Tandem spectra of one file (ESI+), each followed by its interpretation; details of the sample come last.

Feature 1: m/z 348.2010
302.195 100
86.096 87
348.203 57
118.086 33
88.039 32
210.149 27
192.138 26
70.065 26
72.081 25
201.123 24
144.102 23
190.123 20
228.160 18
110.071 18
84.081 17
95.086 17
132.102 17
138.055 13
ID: Formula only (level 4): C16H29NO7, [M+H]+. tR 1.0 min.

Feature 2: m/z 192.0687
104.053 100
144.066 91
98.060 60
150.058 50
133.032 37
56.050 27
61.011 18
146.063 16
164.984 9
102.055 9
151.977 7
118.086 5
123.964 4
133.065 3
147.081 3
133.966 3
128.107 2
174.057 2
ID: The precursor loses CH4S (methanethiol) to 144.066. [M+H]+ of N-acetyl-dl-methionine (C7H13NO3S); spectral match. CSCCC(N=C(C)O)C(=O)O The spectrum does not separate it from CCCC(=O)NC(CS)C(=O)O. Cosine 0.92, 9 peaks. tR 1.0 min.

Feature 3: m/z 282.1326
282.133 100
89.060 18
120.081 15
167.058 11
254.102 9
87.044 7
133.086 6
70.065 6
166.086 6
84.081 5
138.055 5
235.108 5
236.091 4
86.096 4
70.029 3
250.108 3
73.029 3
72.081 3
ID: Best ion formula, uncertain: C14H20NO5+. tR 1.2 min.

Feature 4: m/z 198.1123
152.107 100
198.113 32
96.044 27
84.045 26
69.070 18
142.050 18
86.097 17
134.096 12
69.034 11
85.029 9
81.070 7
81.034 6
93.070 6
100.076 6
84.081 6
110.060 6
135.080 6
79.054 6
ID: Ion formula C10H16NO3+; adduct and structure open. tR 1.2 min.

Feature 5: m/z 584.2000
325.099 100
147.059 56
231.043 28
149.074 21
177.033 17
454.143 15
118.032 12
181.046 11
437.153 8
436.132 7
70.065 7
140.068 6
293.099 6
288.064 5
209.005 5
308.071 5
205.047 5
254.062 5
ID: Unknown. tR 1.3 min.

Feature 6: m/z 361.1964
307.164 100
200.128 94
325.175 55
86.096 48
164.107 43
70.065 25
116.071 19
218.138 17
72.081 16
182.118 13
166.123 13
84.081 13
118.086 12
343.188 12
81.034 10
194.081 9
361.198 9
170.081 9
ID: C16H29N2O7+; most likely C16H28N2O7 as [M+H]+. No structure assigned. Class: Carboxylic acids and derivatives. tR 1.3 min.

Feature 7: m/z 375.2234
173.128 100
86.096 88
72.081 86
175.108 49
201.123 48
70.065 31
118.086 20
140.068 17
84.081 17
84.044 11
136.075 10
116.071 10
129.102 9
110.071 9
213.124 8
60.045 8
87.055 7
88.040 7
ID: C16H31N4O6+; most likely C16H30N4O6 as [M+H]+. No structure assigned. Class: Polypeptides. tR 1.3 min.

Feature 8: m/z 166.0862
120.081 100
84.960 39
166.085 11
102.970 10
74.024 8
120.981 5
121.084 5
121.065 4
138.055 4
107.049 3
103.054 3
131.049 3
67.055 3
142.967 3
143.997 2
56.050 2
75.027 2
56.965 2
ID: Peaks explained: 121.065 C8H9O+, 120.081 C8H10N+, 74.024 C2H4NO2+. Phenylalanine, NC(Cc1ccccc1)C(=O)O; C9H11NO2, [M+H]+. No standard was run. Class: Carboxylic acids and derivatives. tR 1.3 min.
Possible structures for C9H11NO2 [M+H]+ (probability): 90% Phenylalanine, NC(Cc1ccccc1)C(=O)O; 10% none of these

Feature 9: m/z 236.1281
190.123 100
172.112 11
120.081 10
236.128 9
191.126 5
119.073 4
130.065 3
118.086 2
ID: Assigned ions: 190.123 C12H16NO+, 172.112 C12H14N+. C13H18NO3+; most likely C13H17NO3 as [M+H]+. No structure assigned. Class: Carboxylic acids and derivatives. tR 1.4 min.
Possible structures for C13H17NO3 [M+H]+ (probability): 19% CC(=O)C(C)NC(Cc1ccccc1)C(=O)O (in silico); 81% none of these

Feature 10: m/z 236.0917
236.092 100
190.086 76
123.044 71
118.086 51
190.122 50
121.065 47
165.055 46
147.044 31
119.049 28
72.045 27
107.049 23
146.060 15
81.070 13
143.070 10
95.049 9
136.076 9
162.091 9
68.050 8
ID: Peaks explained: 190.086 C11H12NO2+, 165.055 C9H9O3+, 147.044 C9H7O2+, 123.044 C7H7O2+, 121.065 C8H9O+, 119.049 C8H7O+. Best ion formula, uncertain: C12H14NO4+. Class: Carboxylic acids and derivatives. tR 1.4 min.

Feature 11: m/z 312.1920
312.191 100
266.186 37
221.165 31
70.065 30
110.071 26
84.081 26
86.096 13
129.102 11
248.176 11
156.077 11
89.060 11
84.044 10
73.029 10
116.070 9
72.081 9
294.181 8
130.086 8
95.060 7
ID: C15H26N3O4+; most likely C15H25N3O4 as [M+H]+. No structure assigned. Class: Carboxylic acids and derivatives. tR 1.5 min.
Possible structures for C15H25N3O4 [M+H]+ (probability): 19% CCCCCC1OC(O)CC1n1cnc(CC(N)C(=O)O)c1; 81% none of these

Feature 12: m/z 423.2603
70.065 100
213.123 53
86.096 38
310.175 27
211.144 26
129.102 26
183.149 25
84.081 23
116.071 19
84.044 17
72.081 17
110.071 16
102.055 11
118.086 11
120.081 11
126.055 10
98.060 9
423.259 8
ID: C21H35N4O5+; most likely C21H34N4O5 as [M+H]+. No structure assigned. Class: Polypeptides. tR 1.5 min.
Possible structures for C21H34N4O5 [M+H]+ (probability): 12% CC(C)CC(N)C(=O)N1CCCC1C(=O)N1CCCC1C(=O)N1CCCC1C(=O)O (in silico); 9% CCC(C)C(N)C(=O)N1CCCC1C(=O)N1CCCC1C(=O)N1CCCC1C(=O)O (in silico); 79% none of these

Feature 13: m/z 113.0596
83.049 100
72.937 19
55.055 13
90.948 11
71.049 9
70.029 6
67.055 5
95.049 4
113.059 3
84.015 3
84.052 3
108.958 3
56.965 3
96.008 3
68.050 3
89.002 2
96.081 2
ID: Ion formula C6H9O2+; adduct and structure open. Possibly formed in the source. tR 1.5 min.

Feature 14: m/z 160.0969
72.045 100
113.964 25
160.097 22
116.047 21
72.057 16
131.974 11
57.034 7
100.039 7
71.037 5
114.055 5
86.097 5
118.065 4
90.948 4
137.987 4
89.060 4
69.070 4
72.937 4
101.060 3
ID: Ion formula C7H14NO3+; adduct and structure open. tR 1.5 min.

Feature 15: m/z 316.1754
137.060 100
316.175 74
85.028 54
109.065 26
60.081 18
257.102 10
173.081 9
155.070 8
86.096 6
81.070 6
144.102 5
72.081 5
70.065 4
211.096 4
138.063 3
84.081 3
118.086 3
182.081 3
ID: Fragment formulas: 257.102 C12H17O6+, 173.081 C8H13O4+, 137.060 C8H9O2+, 109.065 C7H9O+, 85.028 C4H5O2+, 60.081 C3H10N+. Level 3: CAR 8:2;O2 | C15H25NO6 | [M+H]+. tR 1.5 min.

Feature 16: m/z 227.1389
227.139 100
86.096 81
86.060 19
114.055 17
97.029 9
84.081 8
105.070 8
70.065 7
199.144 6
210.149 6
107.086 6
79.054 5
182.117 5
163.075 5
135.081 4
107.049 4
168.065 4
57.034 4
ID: Peaks explained: 114.055 C5H8NO2+, 105.070 C8H9+, 97.029 C5H5O2+, 86.096 C5H12N+, 86.060 C4H8NO+, 84.081 C5H10N+. C11H19N2O3+; most likely C11H18N2O3 as [M+H]+. No structure assigned. Class: Carboxylic acids and derivatives. tR 1.6 min.
Possible structures for C11H18N2O3 [M+H]+ (probability): 21% CC(C)CC1NC(=O)C2C(O)CCN2C1=O; 17% CCC(C)C1NC(=O)C2C(O)CCN2C1=O; 8% cyclo(L-Leu-L-4-Hyp), CC(C)CC1NC(=O)C2CC(O)CN2C1=O; 6% CCC(C)C1NC(=O)C2CC(O)CN2C1=O; 5% CCC(C)C1NC(=O)C2CCC(O)N2C1=O; 43% none of these

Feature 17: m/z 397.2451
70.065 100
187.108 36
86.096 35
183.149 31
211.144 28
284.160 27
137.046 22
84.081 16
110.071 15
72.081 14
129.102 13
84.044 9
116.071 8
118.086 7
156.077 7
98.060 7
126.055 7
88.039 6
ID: Peaks explained: 187.108 C8H15N2O3+, 183.149 C10H19N2O+, 86.096 C5H12N+, 70.065 C4H8N+. C19H33N4O5+; most likely C19H32N4O5 as [M+H]+. No structure assigned. Class: Polypeptides. tR 1.6 min.
Possible structures for C19H32N4O5 [M+H]+ (probability): 7% CC(C)CC(N)C(=O)N1CCCC1C(=O)N1CCCC1C(=O)NC(C)C(=O)O (in silico); 7% CCC(C)C(N)C(=O)N1CCCC1C(=O)N1CCCC1C(=O)NC(C)C(=O)O (in silico); 86% none of these

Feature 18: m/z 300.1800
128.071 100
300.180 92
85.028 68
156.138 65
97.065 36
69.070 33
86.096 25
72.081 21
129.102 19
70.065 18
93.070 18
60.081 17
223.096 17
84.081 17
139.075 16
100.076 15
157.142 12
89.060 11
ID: Fragments: 156.138 C9H18NO+, 128.071 C6H10NO2+, 97.065 C6H9O+, 86.096 C5H12N+, 85.028 C4H5O2+, 69.070 C5H9+. acylcarnitine; CAR 8:2;O; C15H25NO5; [M+H]+. tR 1.6 min.

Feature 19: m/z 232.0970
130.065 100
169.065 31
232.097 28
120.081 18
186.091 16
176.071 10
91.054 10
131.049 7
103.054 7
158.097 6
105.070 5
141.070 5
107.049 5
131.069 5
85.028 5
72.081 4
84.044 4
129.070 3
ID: Ion formula C13H14NO3+; adduct and structure open. tR 1.7 min.

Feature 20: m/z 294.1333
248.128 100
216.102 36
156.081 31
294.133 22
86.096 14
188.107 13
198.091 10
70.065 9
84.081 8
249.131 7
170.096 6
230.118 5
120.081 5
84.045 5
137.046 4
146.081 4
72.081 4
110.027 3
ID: C15H20NO5+; most likely C15H19NO5 as [M+H]+. No structure assigned. Class: Carboxylic acids and derivatives. tR 1.7 min.

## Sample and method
Source given for the study: environmental samples
MS platform: Q Exactive
Preparation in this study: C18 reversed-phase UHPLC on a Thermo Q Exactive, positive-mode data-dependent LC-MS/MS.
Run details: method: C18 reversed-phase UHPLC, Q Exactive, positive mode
Project: EMP 500 Metabolomics
